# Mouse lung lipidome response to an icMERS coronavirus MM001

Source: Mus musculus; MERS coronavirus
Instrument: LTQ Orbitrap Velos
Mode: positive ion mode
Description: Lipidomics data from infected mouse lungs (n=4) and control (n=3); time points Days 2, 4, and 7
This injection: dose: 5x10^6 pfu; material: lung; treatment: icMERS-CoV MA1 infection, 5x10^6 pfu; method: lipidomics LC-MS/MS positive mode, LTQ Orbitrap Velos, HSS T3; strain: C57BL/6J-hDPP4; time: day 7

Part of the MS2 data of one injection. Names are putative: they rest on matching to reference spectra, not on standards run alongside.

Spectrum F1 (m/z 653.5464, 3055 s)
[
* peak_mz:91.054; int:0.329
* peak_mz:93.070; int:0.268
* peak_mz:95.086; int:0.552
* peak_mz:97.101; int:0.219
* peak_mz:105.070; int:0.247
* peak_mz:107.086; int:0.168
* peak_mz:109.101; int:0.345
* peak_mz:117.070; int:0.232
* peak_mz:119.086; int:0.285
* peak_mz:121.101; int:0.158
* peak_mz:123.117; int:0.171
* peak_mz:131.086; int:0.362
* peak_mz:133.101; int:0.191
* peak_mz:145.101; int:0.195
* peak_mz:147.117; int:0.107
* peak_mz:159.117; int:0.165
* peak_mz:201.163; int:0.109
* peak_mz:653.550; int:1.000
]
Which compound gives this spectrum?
The ion is C43H73O4+. Likely class: Glycerolipids.
Peak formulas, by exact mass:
  m/z 91.054 C7H7+
  m/z 93.070 C7H9+
  m/z 95.086 C7H11+
  m/z 97.101 C7H13+
  m/z 105.070 C8H9+
  m/z 107.086 C8H11+
  m/z 109.101 C8H13+
  m/z 117.070 C9H9+
  m/z 119.086 C9H11+
  m/z 121.101 C9H13+
  m/z 123.117 C9H15+
  m/z 131.086 C10H11+
  m/z 133.101 C10H13+
  m/z 145.101 C11H13+
  m/z 147.117 C11H15+
  m/z 159.117 C12H15+
  m/z 201.163 C15H21+
  m/z 653.550 C43H73O4+ (precursor)

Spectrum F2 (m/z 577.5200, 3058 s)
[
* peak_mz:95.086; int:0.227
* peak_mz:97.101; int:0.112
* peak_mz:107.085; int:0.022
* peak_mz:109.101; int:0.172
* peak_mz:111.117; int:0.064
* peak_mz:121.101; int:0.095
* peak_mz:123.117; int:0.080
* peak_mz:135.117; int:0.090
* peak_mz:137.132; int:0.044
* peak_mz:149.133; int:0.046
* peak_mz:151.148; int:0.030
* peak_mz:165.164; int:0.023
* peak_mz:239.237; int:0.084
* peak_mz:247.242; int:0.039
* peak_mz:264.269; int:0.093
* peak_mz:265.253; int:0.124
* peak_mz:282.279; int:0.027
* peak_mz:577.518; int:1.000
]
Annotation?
The ion is C37H69O4+.
Peak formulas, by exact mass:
  m/z 95.086 C7H11+
  m/z 97.101 C7H13+
  m/z 107.085 C8H11+
  m/z 109.101 C8H13+
  m/z 111.117 C8H15+
  m/z 121.101 C9H13+
  m/z 123.117 C9H15+
  m/z 135.117 C10H15+
  m/z 137.132 C10H17+
  m/z 149.133 C11H17+
  m/z 151.148 C11H19+
  m/z 165.164 C12H21+
  m/z 239.237 C16H31O+
  m/z 247.242 C18H31+
  m/z 265.253 C18H33O+
  m/z 577.518 C37H69O4+ (precursor)

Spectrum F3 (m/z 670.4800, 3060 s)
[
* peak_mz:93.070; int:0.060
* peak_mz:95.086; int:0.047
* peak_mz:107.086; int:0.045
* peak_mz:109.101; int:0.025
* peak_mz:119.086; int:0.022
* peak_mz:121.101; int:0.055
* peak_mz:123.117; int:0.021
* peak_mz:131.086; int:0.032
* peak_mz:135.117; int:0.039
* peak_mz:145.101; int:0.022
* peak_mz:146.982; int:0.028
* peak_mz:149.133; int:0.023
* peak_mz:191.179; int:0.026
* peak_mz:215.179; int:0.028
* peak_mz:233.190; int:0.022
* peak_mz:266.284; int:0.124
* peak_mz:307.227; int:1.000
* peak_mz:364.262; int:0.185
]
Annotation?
The ion is C37H69NO7P+.
Peak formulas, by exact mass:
  m/z 93.070 C7H9+
  m/z 95.086 C7H11+
  m/z 107.086 C8H11+
  m/z 121.101 C9H13+
  m/z 266.284 C18H36N+
  m/z 307.227 C19H31O3+

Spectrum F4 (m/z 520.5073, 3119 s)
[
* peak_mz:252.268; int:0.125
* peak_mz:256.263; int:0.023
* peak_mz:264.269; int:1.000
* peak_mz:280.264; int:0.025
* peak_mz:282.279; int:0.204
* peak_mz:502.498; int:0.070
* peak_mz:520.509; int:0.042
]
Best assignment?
Level 3: Cer 18:1;O2/16:0 | C34H67NO3 | [M+H-H2O]+.
Peak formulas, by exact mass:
  m/z 252.268 C17H34N+
  m/z 264.269 C18H34N+
  m/z 282.279 C18H36NO+
  m/z 502.498 C34H64NO+ (H2O lost)
  m/z 520.509 C34H66NO2+ (precursor)

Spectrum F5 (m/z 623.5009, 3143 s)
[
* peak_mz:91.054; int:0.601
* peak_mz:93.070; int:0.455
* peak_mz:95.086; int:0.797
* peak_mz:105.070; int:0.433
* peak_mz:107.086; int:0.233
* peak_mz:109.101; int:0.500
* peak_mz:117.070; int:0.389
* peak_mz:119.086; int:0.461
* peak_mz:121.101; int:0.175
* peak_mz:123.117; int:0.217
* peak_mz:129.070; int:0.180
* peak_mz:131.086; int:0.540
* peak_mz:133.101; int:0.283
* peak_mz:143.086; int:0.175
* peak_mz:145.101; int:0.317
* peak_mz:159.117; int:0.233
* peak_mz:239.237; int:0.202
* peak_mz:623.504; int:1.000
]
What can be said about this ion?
Likely formula C41H68O5 ([M+H-H2O]+, ion C41H67O4+). Likely class: Glycerolipids.
Peak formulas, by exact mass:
  m/z 91.054 C7H7+
  m/z 93.070 C7H9+
  m/z 95.086 C7H11+
  m/z 105.070 C8H9+
  m/z 107.086 C8H11+
  m/z 109.101 C8H13+
  m/z 117.070 C9H9+
  m/z 119.086 C9H11+
  m/z 121.101 C9H13+
  m/z 123.117 C9H15+
  m/z 129.070 C10H9+
  m/z 131.086 C10H11+
  m/z 133.101 C10H13+
  m/z 143.086 C11H11+
  m/z 145.101 C11H13+
  m/z 159.117 C12H15+
  m/z 239.237 C16H31O+
  m/z 623.504 C41H67O4+ (precursor)

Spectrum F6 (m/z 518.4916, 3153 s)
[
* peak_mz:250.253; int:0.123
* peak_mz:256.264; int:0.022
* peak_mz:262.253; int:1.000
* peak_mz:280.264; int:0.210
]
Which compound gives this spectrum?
The ion is C34H64NO2+.
Peak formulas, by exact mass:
  m/z 250.253 C17H32N+
  m/z 262.253 C18H32N+
  m/z 280.264 C18H34NO+

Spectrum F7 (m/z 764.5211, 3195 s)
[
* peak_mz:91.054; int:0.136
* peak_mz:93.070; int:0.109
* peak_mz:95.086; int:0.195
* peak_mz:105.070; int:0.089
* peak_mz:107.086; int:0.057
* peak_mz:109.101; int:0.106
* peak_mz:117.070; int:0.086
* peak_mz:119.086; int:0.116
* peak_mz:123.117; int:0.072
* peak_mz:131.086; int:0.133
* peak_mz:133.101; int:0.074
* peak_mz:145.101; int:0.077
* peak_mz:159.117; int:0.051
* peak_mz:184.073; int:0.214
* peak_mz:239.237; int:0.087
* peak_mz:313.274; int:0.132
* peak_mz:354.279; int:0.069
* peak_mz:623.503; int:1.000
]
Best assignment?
The ion is C43H75NO8P+.
Peak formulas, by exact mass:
  m/z 91.054 C7H7+
  m/z 93.070 C7H9+
  m/z 95.086 C7H11+
  m/z 105.070 C8H9+
  m/z 107.086 C8H11+
  m/z 109.101 C8H13+
  m/z 117.070 C9H9+
  m/z 119.086 C9H11+
  m/z 123.117 C9H15+
  m/z 131.086 C10H11+
  m/z 133.101 C10H13+
  m/z 145.101 C11H13+
  m/z 159.117 C12H15+
  m/z 184.073 C5H15NO4P+
  m/z 239.237 C16H31O+
  m/z 313.274 C19H37O3+
  m/z 623.503 C41H67O4+

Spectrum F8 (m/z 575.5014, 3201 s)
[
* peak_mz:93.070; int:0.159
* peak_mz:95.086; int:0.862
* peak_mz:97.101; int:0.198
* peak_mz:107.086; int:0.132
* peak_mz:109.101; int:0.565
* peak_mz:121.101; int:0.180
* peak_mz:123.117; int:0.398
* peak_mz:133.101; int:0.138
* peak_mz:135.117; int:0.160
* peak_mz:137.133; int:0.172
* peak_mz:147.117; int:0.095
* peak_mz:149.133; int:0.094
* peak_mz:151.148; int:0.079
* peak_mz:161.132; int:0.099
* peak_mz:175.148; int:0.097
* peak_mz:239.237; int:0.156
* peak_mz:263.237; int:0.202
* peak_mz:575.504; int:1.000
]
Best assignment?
Likely formula C37H68O5 ([M+H-H2O]+, ion C37H67O4+).
Peak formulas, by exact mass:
  m/z 93.070 C7H9+
  m/z 95.086 C7H11+
  m/z 97.101 C7H13+
  m/z 107.086 C8H11+
  m/z 109.101 C8H13+
  m/z 121.101 C9H13+
  m/z 123.117 C9H15+
  m/z 133.101 C10H13+
  m/z 135.117 C10H15+
  m/z 137.133 C10H17+
  m/z 147.117 C11H15+
  m/z 149.133 C11H17+
  m/z 151.148 C11H19+
  m/z 161.132 C12H17+
  m/z 175.148 C13H19+
  m/z 239.237 C16H31O+
  m/z 263.237 C18H31O+
  m/z 575.504 C37H67O4+ (precursor)

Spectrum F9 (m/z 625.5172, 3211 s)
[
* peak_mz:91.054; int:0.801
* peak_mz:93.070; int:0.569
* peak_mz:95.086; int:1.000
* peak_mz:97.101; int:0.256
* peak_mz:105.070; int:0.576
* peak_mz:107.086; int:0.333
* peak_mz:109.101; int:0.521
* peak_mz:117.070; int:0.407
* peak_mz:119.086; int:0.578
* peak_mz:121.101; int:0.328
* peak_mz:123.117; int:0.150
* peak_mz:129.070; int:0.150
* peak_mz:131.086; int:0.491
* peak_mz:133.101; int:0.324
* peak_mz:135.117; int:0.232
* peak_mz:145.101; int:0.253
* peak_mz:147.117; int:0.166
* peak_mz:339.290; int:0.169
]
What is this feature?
Likely formula C41H70O5 ([M+H-H2O]+, ion C41H69O4+).
Peak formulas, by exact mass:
  m/z 91.054 C7H7+
  m/z 93.070 C7H9+
  m/z 95.086 C7H11+
  m/z 97.101 C7H13+
  m/z 105.070 C8H9+
  m/z 107.086 C8H11+
  m/z 109.101 C8H13+
  m/z 117.070 C9H9+
  m/z 119.086 C9H11+
  m/z 121.101 C9H13+
  m/z 123.117 C9H15+
  m/z 129.070 C10H9+
  m/z 131.086 C10H11+
  m/z 133.101 C10H13+
  m/z 135.117 C10H15+
  m/z 145.101 C11H13+
  m/z 147.117 C11H15+
  m/z 339.290 C21H39O3+

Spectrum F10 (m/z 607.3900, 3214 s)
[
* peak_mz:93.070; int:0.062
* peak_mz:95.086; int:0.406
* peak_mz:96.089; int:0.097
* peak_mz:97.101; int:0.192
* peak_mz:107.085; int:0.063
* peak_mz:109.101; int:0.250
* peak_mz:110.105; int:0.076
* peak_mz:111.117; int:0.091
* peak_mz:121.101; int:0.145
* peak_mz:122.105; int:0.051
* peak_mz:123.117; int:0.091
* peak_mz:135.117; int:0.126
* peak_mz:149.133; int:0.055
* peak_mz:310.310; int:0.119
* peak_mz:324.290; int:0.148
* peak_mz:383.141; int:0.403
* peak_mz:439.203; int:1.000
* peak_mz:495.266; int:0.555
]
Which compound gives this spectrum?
Likely formula C38H55O4P ([M+H]+, ion C38H56O4P+).
Peak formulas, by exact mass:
  m/z 93.070 C7H9+
  m/z 95.086 C7H11+
  m/z 97.101 C7H13+
  m/z 107.085 C8H11+
  m/z 109.101 C8H13+
  m/z 111.117 C8H15+
  m/z 121.101 C9H13+
  m/z 123.117 C9H15+
  m/z 135.117 C10H15+
  m/z 149.133 C11H17+
  m/z 383.141 C22H24O4P+
  m/z 439.203 C26H32O4P+
  m/z 495.266 C30H40O4P+
Possible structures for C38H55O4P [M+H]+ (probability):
  0.15 CC(C)(C)c1ccc(OP(=O)(Oc2ccc(C(C)(C)C)cc2C(C)(C)C)Oc2ccc(C(C)(C)C)cc2C(C)(C)C)cc1 (in silico)
  0.04 (2-tert-butylphenyl) bis(2,4-ditert-butylphenyl) phosphate, CC(C)(C)c1ccc(OP(=O)(Oc2ccccc2C(C)(C)C)Oc2ccc(C(C)(C)C)cc2C(C)(C)C)c(C(C)(C)C)c1
  0.81 none of these

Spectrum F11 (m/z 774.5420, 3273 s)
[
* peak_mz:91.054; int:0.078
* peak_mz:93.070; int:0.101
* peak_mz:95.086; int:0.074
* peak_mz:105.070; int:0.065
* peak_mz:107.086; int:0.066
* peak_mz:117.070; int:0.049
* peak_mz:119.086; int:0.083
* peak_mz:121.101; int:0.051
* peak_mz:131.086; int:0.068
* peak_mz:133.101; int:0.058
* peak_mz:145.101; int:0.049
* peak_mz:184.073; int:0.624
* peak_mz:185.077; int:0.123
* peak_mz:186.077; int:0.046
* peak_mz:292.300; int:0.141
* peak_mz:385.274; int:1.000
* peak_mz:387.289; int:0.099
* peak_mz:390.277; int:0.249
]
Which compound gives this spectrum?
The ion is C45H77NO7P+.
Peak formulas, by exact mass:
  m/z 91.054 C7H7+
  m/z 93.070 C7H9+
  m/z 95.086 C7H11+
  m/z 105.070 C8H9+
  m/z 107.086 C8H11+
  m/z 117.070 C9H9+
  m/z 119.086 C9H11+
  m/z 121.101 C9H13+
  m/z 131.086 C10H11+
  m/z 133.101 C10H13+
  m/z 145.101 C11H13+
  m/z 184.073 C5H15NO4P+
  m/z 292.300 C20H38N+
  m/z 387.289 C25H39O3+

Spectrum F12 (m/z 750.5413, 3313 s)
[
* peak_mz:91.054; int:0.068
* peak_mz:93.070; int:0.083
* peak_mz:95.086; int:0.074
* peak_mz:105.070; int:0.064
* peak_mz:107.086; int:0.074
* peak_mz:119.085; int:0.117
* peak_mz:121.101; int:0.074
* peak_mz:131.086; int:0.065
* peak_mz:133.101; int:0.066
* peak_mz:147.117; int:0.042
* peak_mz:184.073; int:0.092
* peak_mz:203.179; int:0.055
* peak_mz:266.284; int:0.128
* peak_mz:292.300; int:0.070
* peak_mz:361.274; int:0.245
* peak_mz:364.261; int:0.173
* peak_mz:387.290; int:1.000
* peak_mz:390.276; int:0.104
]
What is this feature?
The ion is C43H77NO7P+.
Peak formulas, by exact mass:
  m/z 91.054 C7H7+
  m/z 93.070 C7H9+
  m/z 95.086 C7H11+
  m/z 105.070 C8H9+
  m/z 107.086 C8H11+
  m/z 119.085 C9H11+
  m/z 121.101 C9H13+
  m/z 131.086 C10H11+
  m/z 133.101 C10H13+
  m/z 147.117 C11H15+
  m/z 184.073 C5H15NO4P+
  m/z 203.179 C15H23+
  m/z 266.284 C18H36N+
  m/z 292.300 C20H38N+
  m/z 361.274 C23H37O3+
  m/z 387.290 C25H39O3+
  m/z 390.276 C20H41NO4P+

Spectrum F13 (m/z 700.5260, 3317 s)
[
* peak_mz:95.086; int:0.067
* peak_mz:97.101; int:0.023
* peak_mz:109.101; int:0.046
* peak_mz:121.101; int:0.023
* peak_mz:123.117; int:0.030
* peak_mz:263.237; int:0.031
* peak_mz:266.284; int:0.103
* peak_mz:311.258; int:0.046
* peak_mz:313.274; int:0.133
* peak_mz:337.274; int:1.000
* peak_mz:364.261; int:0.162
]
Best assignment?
Lipid PE O-34:3 (C39H74NO7P, [M+H]+), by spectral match. Only the total of carbons and double bonds is known.
Peak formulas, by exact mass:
  m/z 95.086 C7H11+
  m/z 97.101 C7H13+
  m/z 109.101 C8H13+
  m/z 121.101 C9H13+
  m/z 123.117 C9H15+
  m/z 263.237 C18H31O+
  m/z 266.284 C18H36N+
  m/z 311.258 C19H35O3+
  m/z 313.274 C19H37O3+
  m/z 337.274 C21H37O3+

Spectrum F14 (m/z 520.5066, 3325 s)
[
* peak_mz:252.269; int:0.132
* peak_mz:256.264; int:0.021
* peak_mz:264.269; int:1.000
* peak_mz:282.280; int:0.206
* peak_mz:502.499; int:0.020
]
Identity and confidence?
Head-group and chain ions give ceramide: Cer 18:1;O2/16:0, C34H67NO3, [M+H-H2O]+.
Peak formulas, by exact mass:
  m/z 252.269 C17H34N+
  m/z 264.269 C18H34N+
  m/z 282.280 C18H36NO+

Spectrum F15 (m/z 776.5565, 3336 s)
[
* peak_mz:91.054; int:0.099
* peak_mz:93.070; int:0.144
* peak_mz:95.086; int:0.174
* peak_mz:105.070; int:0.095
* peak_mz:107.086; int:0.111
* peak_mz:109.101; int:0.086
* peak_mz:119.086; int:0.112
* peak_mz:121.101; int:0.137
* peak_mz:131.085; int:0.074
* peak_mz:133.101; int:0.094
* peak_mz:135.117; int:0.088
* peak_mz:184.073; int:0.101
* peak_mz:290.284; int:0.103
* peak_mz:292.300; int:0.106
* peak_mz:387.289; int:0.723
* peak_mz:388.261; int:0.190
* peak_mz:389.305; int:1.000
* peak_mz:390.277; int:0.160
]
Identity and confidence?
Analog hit: PE O-40:5 | [M+H]+ | delta -4.0313 | -H4. 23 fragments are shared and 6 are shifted. That gives C45H78NO7P ([M+H]+). The link is tentative.
Peak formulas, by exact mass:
  m/z 91.054 C7H7+
  m/z 93.070 C7H9+
  m/z 95.086 C7H11+
  m/z 105.070 C8H9+
  m/z 107.086 C8H11+
  m/z 109.101 C8H13+
  m/z 119.086 C9H11+
  m/z 121.101 C9H13+
  m/z 131.085 C10H11+
  m/z 133.101 C10H13+
  m/z 135.117 C10H15+
  m/z 184.073 C5H15NO4P+
  m/z 290.284 C20H36N+
  m/z 387.289 C25H39O3+
  m/z 389.305 C25H41O3+

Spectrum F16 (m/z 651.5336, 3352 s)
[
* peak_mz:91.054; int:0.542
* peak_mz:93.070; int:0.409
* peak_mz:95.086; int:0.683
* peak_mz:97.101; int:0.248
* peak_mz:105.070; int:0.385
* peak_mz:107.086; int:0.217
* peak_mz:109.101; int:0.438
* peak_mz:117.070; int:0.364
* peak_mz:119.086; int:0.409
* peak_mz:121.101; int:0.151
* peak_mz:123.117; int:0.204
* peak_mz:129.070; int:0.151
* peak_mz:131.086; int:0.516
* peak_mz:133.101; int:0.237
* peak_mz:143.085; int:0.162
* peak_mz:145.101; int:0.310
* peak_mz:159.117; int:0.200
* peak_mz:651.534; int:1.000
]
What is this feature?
Likely formula C43H72O5 ([M+H-H2O]+, ion C43H71O4+). Likely class: Glycerolipids.
Peak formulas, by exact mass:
  m/z 91.054 C7H7+
  m/z 93.070 C7H9+
  m/z 95.086 C7H11+
  m/z 97.101 C7H13+
  m/z 105.070 C8H9+
  m/z 107.086 C8H11+
  m/z 109.101 C8H13+
  m/z 117.070 C9H9+
  m/z 119.086 C9H11+
  m/z 121.101 C9H13+
  m/z 123.117 C9H15+
  m/z 129.070 C10H9+
  m/z 131.086 C10H11+
  m/z 133.101 C10H13+
  m/z 143.085 C11H11+
  m/z 145.101 C11H13+
  m/z 159.117 C12H15+
  m/z 651.534 C43H71O4+ (precursor)

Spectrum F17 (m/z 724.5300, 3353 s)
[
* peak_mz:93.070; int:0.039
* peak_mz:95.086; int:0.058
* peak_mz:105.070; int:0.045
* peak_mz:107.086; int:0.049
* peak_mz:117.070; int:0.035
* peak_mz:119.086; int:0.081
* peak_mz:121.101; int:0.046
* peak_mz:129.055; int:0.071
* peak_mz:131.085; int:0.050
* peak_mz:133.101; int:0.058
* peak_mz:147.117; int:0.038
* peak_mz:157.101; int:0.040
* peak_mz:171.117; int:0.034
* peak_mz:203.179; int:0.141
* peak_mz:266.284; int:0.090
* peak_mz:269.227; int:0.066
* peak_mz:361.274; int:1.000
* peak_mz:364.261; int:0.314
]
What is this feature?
The ion is C41H75NO7P+.
Peak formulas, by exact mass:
  m/z 95.086 C7H11+
  m/z 105.070 C8H9+
  m/z 107.086 C8H11+
  m/z 119.086 C9H11+
  m/z 121.101 C9H13+
  m/z 129.055 C6H9O3+
  m/z 131.085 C10H11+
  m/z 133.101 C10H13+
  m/z 157.101 C12H13+
  m/z 203.179 C15H23+
  m/z 266.284 C18H36N+
  m/z 269.227 C20H29+
  m/z 361.274 C23H37O3+

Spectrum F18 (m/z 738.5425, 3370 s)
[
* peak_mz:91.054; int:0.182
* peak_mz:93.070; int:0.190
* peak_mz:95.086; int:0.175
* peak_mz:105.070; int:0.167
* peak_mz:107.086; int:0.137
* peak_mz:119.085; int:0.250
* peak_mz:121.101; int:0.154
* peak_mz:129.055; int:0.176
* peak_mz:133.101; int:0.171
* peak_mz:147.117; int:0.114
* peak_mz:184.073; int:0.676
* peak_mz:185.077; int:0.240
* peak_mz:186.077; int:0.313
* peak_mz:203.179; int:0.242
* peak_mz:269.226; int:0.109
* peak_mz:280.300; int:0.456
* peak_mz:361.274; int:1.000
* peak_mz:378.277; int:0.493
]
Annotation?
Lipid: PC O-34:5 (C42H76NO7P, [M+H]+).
Peak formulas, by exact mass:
  m/z 91.054 C7H7+
  m/z 93.070 C7H9+
  m/z 95.086 C7H11+
  m/z 105.070 C8H9+
  m/z 107.086 C8H11+
  m/z 119.085 C9H11+
  m/z 121.101 C9H13+
  m/z 129.055 C6H9O3+
  m/z 133.101 C10H13+
  m/z 147.117 C11H15+
  m/z 184.073 C5H15NO4P+
  m/z 186.077 C8H12NO4+
  m/z 203.179 C15H23+
  m/z 269.226 C20H29+
  m/z 280.300 C19H38N+
  m/z 361.274 C23H37O3+

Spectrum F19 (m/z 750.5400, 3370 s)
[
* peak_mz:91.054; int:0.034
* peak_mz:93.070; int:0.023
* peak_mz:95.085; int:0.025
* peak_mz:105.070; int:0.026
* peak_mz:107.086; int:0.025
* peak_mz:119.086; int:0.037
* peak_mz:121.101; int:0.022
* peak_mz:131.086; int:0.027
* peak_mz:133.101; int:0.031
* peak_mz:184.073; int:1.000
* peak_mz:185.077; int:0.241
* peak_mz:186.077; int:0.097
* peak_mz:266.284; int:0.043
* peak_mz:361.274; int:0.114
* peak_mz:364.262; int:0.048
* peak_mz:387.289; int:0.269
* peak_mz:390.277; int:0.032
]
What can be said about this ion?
The ion is C43H77NO7P+. Likely class: Glycerophospholipids.
Peak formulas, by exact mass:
  m/z 184.073 C5H15NO4P+
  m/z 266.284 C18H36N+
  m/z 361.274 C23H37O3+
  m/z 387.289 C25H39O3+

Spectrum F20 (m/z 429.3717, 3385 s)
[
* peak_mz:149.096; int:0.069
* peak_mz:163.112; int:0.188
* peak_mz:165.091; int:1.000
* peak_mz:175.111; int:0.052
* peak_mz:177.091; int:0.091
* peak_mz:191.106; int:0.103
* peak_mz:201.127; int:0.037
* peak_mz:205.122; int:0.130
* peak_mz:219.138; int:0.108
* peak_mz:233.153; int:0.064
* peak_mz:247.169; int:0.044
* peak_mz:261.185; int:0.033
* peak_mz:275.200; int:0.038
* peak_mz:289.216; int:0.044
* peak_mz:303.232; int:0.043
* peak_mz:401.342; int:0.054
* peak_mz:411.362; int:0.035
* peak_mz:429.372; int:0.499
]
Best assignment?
The ion is C29H49O2+. Likely class: Prenol lipids.
Peak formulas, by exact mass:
  m/z 149.096 C10H13O+
  m/z 163.112 C11H15O+
  m/z 165.091 C10H13O2+
  m/z 175.111 C12H15O+
  m/z 177.091 C11H13O2+
  m/z 191.106 C12H15O2+
  m/z 205.122 C13H17O2+
  m/z 219.138 C14H19O2+
  m/z 233.153 C15H21O2+
  m/z 247.169 C16H23O2+
  m/z 289.216 C19H29O2+
  m/z 303.232 C20H31O2+
  m/z 401.342 C27H45O2+ (C2H4 lost)
  m/z 429.372 C29H49O2+ (precursor)

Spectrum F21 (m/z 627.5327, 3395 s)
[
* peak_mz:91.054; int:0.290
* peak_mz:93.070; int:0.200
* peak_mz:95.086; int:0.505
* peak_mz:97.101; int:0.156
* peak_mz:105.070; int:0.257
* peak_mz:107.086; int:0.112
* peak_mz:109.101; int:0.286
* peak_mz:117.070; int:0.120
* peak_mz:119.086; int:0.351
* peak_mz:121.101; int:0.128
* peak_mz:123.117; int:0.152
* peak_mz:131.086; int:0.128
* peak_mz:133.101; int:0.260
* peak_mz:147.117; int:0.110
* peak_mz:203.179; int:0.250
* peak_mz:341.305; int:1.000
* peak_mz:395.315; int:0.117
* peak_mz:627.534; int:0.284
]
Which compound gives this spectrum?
Likely formula C41H72O5 ([M+H-H2O]+, ion C41H71O4+).
Peak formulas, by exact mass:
  m/z 91.054 C7H7+
  m/z 93.070 C7H9+
  m/z 95.086 C7H11+
  m/z 97.101 C7H13+
  m/z 105.070 C8H9+
  m/z 107.086 C8H11+
  m/z 109.101 C8H13+
  m/z 117.070 C9H9+
  m/z 119.086 C9H11+
  m/z 121.101 C9H13+
  m/z 123.117 C9H15+
  m/z 131.086 C10H11+
  m/z 133.101 C10H13+
  m/z 147.117 C11H15+
  m/z 203.179 C15H23+
  m/z 341.305 C21H41O3+
  m/z 395.315 C24H43O4+
  m/z 627.534 C41H71O4+ (precursor)

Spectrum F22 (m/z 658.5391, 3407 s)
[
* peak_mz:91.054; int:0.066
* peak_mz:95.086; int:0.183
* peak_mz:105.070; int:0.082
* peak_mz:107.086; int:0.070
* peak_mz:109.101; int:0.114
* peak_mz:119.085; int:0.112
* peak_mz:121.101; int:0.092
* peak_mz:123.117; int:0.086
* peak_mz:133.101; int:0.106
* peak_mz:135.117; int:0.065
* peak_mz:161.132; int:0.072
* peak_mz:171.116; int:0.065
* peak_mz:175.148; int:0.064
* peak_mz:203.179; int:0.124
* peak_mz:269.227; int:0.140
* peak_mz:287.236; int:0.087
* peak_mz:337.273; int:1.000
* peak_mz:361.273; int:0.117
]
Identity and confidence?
Ion formula probably C41H72NO5+.
Peak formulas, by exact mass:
  m/z 91.054 C7H7+
  m/z 95.086 C7H11+
  m/z 105.070 C8H9+
  m/z 107.086 C8H11+
  m/z 109.101 C8H13+
  m/z 119.085 C9H11+
  m/z 121.101 C9H13+
  m/z 123.117 C9H15+
  m/z 133.101 C10H13+
  m/z 135.117 C10H15+
  m/z 161.132 C12H17+
  m/z 171.116 C13H15+
  m/z 175.148 C13H19+
  m/z 203.179 C15H23+
  m/z 269.227 C20H29+
  m/z 287.236 C20H31O+
  m/z 337.273 C21H37O3+
  m/z 361.273 C23H37O3+

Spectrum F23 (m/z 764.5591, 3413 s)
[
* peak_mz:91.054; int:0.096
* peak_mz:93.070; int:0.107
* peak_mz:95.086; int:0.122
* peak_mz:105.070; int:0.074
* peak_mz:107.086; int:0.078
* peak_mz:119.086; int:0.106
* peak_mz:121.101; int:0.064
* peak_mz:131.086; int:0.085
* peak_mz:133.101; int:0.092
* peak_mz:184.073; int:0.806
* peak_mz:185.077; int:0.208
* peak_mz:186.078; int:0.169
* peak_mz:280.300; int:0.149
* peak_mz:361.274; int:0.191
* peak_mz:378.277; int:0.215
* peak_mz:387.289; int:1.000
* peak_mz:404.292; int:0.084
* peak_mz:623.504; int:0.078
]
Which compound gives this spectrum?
[M+H]+ of PC O-36:6, C44H78NO7P (rule-based lipid annotation). Sum composition; the individual chains are not resolved.
Peak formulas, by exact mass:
  m/z 91.054 C7H7+
  m/z 93.070 C7H9+
  m/z 95.086 C7H11+
  m/z 105.070 C8H9+
  m/z 107.086 C8H11+
  m/z 119.086 C9H11+
  m/z 121.101 C9H13+
  m/z 131.086 C10H11+
  m/z 133.101 C10H13+
  m/z 184.073 C5H15NO4P+
  m/z 280.300 C19H38N+
  m/z 361.274 C23H37O3+
  m/z 387.289 C25H39O3+

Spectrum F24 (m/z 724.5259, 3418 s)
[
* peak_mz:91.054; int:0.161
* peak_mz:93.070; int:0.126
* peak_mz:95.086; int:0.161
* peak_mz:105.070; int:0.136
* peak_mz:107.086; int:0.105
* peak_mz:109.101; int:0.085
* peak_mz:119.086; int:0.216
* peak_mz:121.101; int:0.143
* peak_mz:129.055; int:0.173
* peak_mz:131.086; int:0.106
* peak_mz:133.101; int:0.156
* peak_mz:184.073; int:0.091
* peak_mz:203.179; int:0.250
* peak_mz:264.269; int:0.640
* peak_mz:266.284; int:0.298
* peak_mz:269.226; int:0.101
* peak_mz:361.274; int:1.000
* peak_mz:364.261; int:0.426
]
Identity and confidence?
The ion is C41H75NO7P+.
Peak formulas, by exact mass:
  m/z 91.054 C7H7+
  m/z 93.070 C7H9+
  m/z 95.086 C7H11+
  m/z 105.070 C8H9+
  m/z 107.086 C8H11+
  m/z 109.101 C8H13+
  m/z 119.086 C9H11+
  m/z 121.101 C9H13+
  m/z 129.055 C6H9O3+
  m/z 131.086 C10H11+
  m/z 133.101 C10H13+
  m/z 184.073 C5H15NO4P+
  m/z 203.179 C15H23+
  m/z 264.269 C18H34N+
  m/z 266.284 C18H36N+
  m/z 269.226 C20H29+
  m/z 361.274 C23H37O3+

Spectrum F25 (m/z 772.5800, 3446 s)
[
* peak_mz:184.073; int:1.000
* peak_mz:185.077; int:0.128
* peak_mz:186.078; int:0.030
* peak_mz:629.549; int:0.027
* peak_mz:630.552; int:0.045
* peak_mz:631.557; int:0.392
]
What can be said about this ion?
The ion is C43H83NO8P+.
Peak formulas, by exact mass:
  m/z 184.073 C5H15NO4P+

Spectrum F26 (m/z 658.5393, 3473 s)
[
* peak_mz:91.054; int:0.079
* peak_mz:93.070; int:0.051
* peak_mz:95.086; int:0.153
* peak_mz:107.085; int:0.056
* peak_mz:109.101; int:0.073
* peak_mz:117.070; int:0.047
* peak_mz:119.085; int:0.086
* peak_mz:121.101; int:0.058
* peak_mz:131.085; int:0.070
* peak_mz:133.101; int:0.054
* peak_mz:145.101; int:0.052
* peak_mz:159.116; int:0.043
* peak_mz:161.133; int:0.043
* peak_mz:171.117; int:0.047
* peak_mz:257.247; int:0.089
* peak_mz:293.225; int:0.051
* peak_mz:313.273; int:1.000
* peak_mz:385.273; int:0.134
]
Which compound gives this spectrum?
DG 16:0_22:6, C41H68O5, [M+NH4]+ (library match).
Peak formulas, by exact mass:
  m/z 91.054 C7H7+
  m/z 93.070 C7H9+
  m/z 95.086 C7H11+
  m/z 107.085 C8H11+
  m/z 109.101 C8H13+
  m/z 117.070 C9H9+
  m/z 119.085 C9H11+
  m/z 121.101 C9H13+
  m/z 131.085 C10H11+
  m/z 133.101 C10H13+
  m/z 145.101 C11H13+
  m/z 159.116 C12H15+
  m/z 161.133 C12H17+
  m/z 171.117 C13H15+
  m/z 257.247 C16H33O2+
  m/z 293.225 C22H29+
  m/z 313.273 C19H37O3+
  m/z 385.273 C25H37O3+

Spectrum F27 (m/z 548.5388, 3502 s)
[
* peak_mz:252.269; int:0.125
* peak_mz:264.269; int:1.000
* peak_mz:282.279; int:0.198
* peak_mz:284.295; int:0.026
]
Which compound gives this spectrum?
ceramide; Cer 18:1;O2/18:0; C36H71NO3; [M+H-H2O]+.
Peak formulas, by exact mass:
  m/z 252.269 C17H34N+
  m/z 264.269 C18H34N+
  m/z 282.279 C18H36NO+

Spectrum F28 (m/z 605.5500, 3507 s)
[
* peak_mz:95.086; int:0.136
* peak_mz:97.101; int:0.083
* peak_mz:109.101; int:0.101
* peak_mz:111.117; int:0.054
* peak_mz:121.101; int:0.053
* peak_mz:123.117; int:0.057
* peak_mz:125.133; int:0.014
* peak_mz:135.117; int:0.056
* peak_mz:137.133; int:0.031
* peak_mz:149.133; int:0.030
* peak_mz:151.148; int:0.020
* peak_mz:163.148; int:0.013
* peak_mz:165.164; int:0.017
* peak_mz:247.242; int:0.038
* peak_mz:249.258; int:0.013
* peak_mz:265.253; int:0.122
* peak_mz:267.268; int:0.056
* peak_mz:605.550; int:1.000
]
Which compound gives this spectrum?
Likely formula C39H74O5 ([M+H-H2O]+, ion C39H73O4+). Likely class: Glycerolipids.
Peak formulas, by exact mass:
  m/z 95.086 C7H11+
  m/z 97.101 C7H13+
  m/z 109.101 C8H13+
  m/z 111.117 C8H15+
  m/z 121.101 C9H13+
  m/z 123.117 C9H15+
  m/z 125.133 C9H17+
  m/z 135.117 C10H15+
  m/z 137.133 C10H17+
  m/z 149.133 C11H17+
  m/z 151.148 C11H19+
  m/z 163.148 C12H19+
  m/z 165.164 C12H21+
  m/z 247.242 C18H31+
  m/z 249.258 C18H33+
  m/z 265.253 C18H33O+
  m/z 267.268 C18H35O+
  m/z 605.550 C39H73O4+ (precursor)

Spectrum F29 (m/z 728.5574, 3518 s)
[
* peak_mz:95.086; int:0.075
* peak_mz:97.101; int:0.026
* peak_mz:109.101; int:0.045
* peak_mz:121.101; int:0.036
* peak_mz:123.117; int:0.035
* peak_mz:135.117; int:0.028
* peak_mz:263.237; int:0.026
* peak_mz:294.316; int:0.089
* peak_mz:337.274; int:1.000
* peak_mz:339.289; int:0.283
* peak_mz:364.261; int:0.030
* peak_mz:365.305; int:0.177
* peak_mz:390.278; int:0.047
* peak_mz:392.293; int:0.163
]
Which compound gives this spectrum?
Likely formula C41H78NO7P ([M+H]+, ion C41H79NO7P+). Likely class: Glycerophospholipids.
Peak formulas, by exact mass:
  m/z 95.086 C7H11+
  m/z 109.101 C8H13+
  m/z 294.316 C20H40N+
  m/z 337.274 C21H37O3+
  m/z 339.289 C21H39O3+
  m/z 365.305 C23H41O3+
